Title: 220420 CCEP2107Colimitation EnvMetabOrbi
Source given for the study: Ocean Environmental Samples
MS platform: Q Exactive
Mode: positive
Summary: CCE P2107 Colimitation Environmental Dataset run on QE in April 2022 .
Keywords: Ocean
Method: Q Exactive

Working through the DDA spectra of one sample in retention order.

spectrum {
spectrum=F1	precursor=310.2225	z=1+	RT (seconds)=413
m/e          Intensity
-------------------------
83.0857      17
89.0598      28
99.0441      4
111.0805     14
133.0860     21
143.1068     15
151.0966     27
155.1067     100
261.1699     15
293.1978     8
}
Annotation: C14H32NO6+; most likely C14H28O6 as [M+NH4]+. No structure assigned.
Peak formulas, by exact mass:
- 83.0857: C6H11+
- 89.0598: C4H9O2+
- 111.0805: C7H11O+
- 133.0860: C6H13O3+
- 143.1068: C8H15O2+
- 151.0966: C6H15O4+
- 155.1067: C9H15O2+
- 261.1699: C13H25O5+ (loss of CH7NO)

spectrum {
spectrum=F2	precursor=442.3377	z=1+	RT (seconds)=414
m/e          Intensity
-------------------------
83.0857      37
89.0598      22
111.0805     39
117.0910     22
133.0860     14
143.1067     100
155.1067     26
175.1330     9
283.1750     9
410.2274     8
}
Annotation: C21H48NO8+; most likely C21H44O8 as [M+NH4]+. No structure assigned.
Peak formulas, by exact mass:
- 83.0857: C6H11+
- 89.0598: C4H9O2+
- 111.0805: C7H11O+
- 117.0910: C6H13O2+
- 133.0860: C6H13O3+
- 143.1067: C8H15O2+
- 155.1067: C9H15O2+
- 175.1330: C9H19O3+
- 283.1750: C12H27O7+

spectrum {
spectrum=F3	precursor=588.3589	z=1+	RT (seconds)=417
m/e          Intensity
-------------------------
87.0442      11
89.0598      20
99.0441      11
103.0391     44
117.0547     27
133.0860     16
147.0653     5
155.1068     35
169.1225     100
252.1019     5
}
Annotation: C26H54NO13+; most likely C26H50O13 as [M+NH4]+. No structure assigned.
Peak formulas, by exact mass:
- 87.0442: C4H7O2+
- 89.0598: C4H9O2+
- 99.0441: C5H7O2+
- 103.0391: C4H7O3+
- 117.0547: C5H9O3+
- 133.0860: C6H13O3+
- 147.0653: C6H11O4+
- 155.1068: C9H15O2+
- 169.1225: C10H17O2+
- 252.1019: C16H14NO2+

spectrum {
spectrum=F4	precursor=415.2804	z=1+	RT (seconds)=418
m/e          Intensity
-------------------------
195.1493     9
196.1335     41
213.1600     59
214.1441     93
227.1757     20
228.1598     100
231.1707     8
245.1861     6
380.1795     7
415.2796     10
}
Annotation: C21H39N2O6+; most likely C21H38N2O6 as [M+H]+. No structure assigned. Likely class: Fatty Acyls.
Peak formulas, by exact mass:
- 195.1493: C11H19N2O+
- 196.1335: C11H18NO2+
- 213.1600: C11H21N2O2+
- 214.1441: C11H20NO3+
- 227.1757: C12H23N2O2+
- 228.1598: C12H22NO3+
- 231.1707: C11H23N2O3+
- 245.1861: C12H25N2O3+
- 415.2796: C21H39N2O6+ precursor

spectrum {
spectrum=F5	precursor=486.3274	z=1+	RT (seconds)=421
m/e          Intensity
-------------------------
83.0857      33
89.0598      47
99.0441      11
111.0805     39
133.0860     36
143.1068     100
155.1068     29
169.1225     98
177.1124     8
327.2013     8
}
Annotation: C22H48NO10+; most likely C22H44O10 as [M+NH4]+. No structure assigned.
Peak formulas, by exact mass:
- 83.0857: C6H11+
- 89.0598: C4H9O2+
- 99.0441: C5H7O2+
- 111.0805: C7H11O+
- 133.0860: C6H13O3+
- 143.1068: C8H15O2+
- 155.1068: C9H15O2+
- 169.1225: C10H17O2+
- 177.1124: C8H17O4+
- 327.2013: C14H31O8+
